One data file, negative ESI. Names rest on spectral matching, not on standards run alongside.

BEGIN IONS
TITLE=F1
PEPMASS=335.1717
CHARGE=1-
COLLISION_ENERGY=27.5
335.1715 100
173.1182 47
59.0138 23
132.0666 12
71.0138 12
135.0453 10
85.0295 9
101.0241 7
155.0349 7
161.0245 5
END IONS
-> Ion C15H27O8-, likely [M-H]- of C15H28O8; structure open. (p = 0.95).
Fragment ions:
  59.0138 C2H3O2-
  71.0138 C3H3O2-
  85.0295 C4H5O2-
  101.0241 C4H5O3-
  135.0453 C8H7O2-
  155.0349 C7H7O4- (loss of C8H20O4)
  161.0245 C9H5O3- (loss of C6H22O5)
  173.1182 C9H17O3- (loss of C6H10O5)
  335.1715 C15H27O8- precursor
Possible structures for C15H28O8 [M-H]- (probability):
  O=C(O)CCCCCCCCOC1OC(CO)C(O)C(O)C1O (in silico), p=0.16
  none of these, p=0.84

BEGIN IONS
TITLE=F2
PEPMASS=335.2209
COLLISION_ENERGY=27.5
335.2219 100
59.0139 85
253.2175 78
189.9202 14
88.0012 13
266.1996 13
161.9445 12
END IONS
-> No annotation.

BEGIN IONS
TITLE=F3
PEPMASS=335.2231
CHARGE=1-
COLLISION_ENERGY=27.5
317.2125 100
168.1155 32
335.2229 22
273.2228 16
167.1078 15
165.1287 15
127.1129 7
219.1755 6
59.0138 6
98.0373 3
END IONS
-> Ion C20H31O4-, likely [M-H]- of C20H32O4; structure open. Likely class: Fatty Acyls. (p = 0.92).
Fragment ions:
  59.0138 C2H3O2-
  127.1129 C8H15O-
  165.1287 C11H17O- (loss of C9H14O3)
  167.1078 C10H15O2- (loss of C10H16O2)
  219.1755 C15H23O- (loss of C5H8O3)
  273.2228 C19H29O- (loss of CH2O3)
  317.2125 C20H29O3- (loss of H2O)
  335.2229 C20H31O4- precursor

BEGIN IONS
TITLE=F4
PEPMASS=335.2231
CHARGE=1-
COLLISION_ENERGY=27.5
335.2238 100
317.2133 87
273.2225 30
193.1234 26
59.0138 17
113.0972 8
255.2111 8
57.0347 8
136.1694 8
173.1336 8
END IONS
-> Ion C20H31O4-, likely [M-H]- of C20H32O4; structure open. (p = 0.96).
Fragment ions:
  57.0347 C3H5O-
  59.0138 C2H3O2-
  113.0972 C7H13O-
  173.1336 C13H17- (loss of C7H14O4)
  193.1234 C12H17O2- (loss of C8H14O2)
  255.2111 C19H27- (loss of CH4O4)
  273.2225 C19H29O- (loss of CH2O3)
  317.2133 C20H29O3- (loss of H2O)
  335.2238 C20H31O4- precursor

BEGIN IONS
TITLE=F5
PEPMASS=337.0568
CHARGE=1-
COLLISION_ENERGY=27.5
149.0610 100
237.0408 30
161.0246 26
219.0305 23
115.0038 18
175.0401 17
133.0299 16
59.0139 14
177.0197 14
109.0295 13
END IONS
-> Ion C15H13O9-, likely [M-H]- of C15H14O9; structure open. (p = 0.97).
Fragment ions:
  59.0139 C2H3O2-
  109.0295 C6H5O2-
  115.0038 C4H3O4-
  133.0299 C8H5O2-
  149.0610 C9H9O2- (loss of C6H4O7)
  161.0246 C9H5O3- (loss of C6H8O6)
  175.0401 C10H7O3- (loss of C5H6O6)
  177.0197 C9H5O4- (loss of C6H8O5)
  219.0305 C11H7O5- (loss of C4H6O4)
  237.0408 C11H9O6- (loss of C4H4O3)

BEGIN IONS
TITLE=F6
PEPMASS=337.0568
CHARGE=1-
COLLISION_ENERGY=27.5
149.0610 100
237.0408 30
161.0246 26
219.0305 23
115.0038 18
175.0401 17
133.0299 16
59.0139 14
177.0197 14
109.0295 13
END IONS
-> Ion C15H13O9-, likely [M-H]- of C15H14O9; structure open. (p = 0.97).
Fragment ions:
  59.0139 C2H3O2-
  109.0295 C6H5O2-
  115.0038 C4H3O4-
  133.0299 C8H5O2-
  149.0610 C9H9O2- (loss of C6H4O7)
  161.0246 C9H5O3- (loss of C6H8O6)
  175.0401 C10H7O3- (loss of C5H6O6)
  177.0197 C9H5O4- (loss of C6H8O5)
  219.0305 C11H7O5- (loss of C4H6O4)
  237.0408 C11H9O6- (loss of C4H4O3)

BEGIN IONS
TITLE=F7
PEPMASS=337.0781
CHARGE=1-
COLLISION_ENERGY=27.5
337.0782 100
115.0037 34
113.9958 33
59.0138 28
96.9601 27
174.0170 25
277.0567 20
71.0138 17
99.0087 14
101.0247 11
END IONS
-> Tentative: ascorbyl glucoside (C12H18O11, [M-H]-), O=C1OC(C(O)CO)C(O)=C1OC1OC(CO)C(O)C(O)C1O, or a close isomer.
Fragment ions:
  59.0138 C2H3O2-
  71.0138 C3H3O2-
  99.0087 C4H3O3-
  101.0247 C4H5O3-
  113.9958 C4H2O4-•
  115.0037 C4H3O4-
  174.0170 C6H6O6-•
  277.0567 C10H13O9- (loss of C2H4O2)
  337.0782 C12H17O11- precursor

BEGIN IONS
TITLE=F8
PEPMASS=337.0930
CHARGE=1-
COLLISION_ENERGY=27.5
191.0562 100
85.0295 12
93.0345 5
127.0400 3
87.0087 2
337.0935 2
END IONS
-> Formula C16H18O8, ion [M-H]-. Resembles 1,3,4-trihydroxy-5-[(E)-3-(4-hydroxyphenyl)prop-2-enoyl]oxycyclohexane-1-carboxylic acid (O=C(C=Cc1ccc(O)cc1)OC1CC(O)(C(=O)O)CC(O)C1O) but not peak for peak; possibly an isomer. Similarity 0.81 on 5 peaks.
Fragment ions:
  93.0345 C6H5O-
  191.0562 C7H11O6- (loss of C9H6O2)
  337.0935 C16H17O8- precursor

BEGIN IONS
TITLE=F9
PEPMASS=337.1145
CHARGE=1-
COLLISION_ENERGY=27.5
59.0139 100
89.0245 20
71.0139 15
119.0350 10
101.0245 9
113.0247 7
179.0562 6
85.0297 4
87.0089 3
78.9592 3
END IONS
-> The ion is C13H21O10-. (p = 0.97).
Fragment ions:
  59.0139 C2H3O2-
  71.0139 C3H3O2-
  89.0245 C3H5O3-
  101.0245 C4H5O3-
  113.0247 C5H5O3-
  119.0350 C4H7O4-
  179.0562 C6H11O6- (loss of C7H10O4)

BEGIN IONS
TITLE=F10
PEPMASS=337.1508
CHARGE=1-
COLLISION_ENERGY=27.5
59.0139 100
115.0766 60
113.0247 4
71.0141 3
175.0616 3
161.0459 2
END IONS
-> The ion is C14H25O9-. (p = 1.00).
Fragment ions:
  59.0139 C2H3O2-
  115.0766 C6H11O2-

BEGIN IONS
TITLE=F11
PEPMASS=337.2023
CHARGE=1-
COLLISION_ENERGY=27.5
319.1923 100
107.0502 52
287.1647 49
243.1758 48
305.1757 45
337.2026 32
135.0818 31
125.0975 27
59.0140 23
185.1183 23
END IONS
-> Ion C19H29O5-, likely [M-H]- of C19H30O5; structure open. (p = 0.98).
Fragment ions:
  59.0140 C2H3O2-
  107.0502 C7H7O-
  125.0975 C8H13O-
  135.0818 C9H11O-
  185.1183 C10H17O3- (loss of C9H12O2)
  243.1758 C17H23O- (loss of C2H6O4)
  287.1647 C18H23O3- (loss of CH6O2)
  305.1757 C18H25O4- (loss of CH4O)
  319.1923 C19H27O4- (loss of H2O)
  337.2026 C19H29O5- precursor

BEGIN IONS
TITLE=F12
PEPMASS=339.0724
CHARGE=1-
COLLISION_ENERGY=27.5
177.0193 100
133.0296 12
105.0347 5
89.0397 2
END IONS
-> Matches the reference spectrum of Esculin. Formula C15H16O9, ion [M-H]-, structure O=c1ccc2cc(OC3OC(CO)C(O)C(O)C3O)c(O)cc2o1. Could also be Cichoriin (O=c1ccc2cc(O)c(OC3OC(CO)C(O)C(O)C3O)cc2o1).
Fragment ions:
  89.0397 C7H5-
  105.0347 C7H5O-
  133.0296 C8H5O2-
  177.0193 C9H5O4- (loss of C6H10O5)

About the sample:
Organism listed for the study: Alsophila spinulosa
Mass spectrometer: Q Exactive
Dataset: Reference metabolome of Alsophila spinulosa, several tissues, redundant spectra removed
